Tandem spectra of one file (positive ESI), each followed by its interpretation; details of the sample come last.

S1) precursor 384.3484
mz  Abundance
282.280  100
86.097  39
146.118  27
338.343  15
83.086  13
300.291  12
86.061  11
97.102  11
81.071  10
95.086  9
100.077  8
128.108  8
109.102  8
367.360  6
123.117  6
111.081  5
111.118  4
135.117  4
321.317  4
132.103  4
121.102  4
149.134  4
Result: Main product ions: 282.280 C18H36NO+, 86.097 C5H12N+. C23H46NO3+; most likely C23H45NO3 as [M+H]+. No structure assigned. Confidence 0.92. Eluted at 498 s.

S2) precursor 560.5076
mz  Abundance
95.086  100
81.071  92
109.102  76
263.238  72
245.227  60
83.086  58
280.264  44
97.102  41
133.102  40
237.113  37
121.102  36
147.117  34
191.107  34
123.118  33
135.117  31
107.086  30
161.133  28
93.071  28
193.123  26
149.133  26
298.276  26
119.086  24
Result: Fragment formulas: 109.102 C8H13+, 95.086 C7H11+, 81.071 C6H9+. The ion is C36H66NO3+. Confidence 0.94. Eluted at 498 s.

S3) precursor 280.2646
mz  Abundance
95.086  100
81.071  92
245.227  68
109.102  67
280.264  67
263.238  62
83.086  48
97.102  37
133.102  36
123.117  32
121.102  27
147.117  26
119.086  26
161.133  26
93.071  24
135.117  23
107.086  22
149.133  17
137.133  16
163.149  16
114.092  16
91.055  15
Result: Fragment formulas: 95.086 C7H11+, 81.071 C6H9+. The ion is C18H34NO+. Class: Fatty Acyls. Confidence 0.99. Eluted at 494 s.

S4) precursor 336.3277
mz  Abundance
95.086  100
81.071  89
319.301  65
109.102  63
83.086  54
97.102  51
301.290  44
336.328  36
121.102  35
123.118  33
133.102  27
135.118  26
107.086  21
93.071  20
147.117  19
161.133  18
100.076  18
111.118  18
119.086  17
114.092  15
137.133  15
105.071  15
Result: Fragments: 319.301 C22H39O+, 95.086 C7H11+, 81.071 C6H9+. C22H42NO+; most likely C22H41NO as [M+H]+. No structure assigned. Confidence 0.95. Eluted at 500 s.

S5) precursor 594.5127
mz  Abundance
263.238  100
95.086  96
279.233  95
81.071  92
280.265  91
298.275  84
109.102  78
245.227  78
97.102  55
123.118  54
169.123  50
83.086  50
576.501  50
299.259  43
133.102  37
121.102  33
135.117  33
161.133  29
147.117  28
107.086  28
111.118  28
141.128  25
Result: Peaks explained: 263.238 C18H31O+, 95.086 C7H11+. Best ion formula, uncertain: C36H68NO5+. Confidence 0.78. Eluted at 499 s.

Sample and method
The study covers: Epicoccum, Bacillus
Mass spectrometer: Q Exactive
Preparation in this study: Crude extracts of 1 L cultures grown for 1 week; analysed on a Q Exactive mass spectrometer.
Sample metadata: material: crude extract of culture; time: 1 week
Dataset: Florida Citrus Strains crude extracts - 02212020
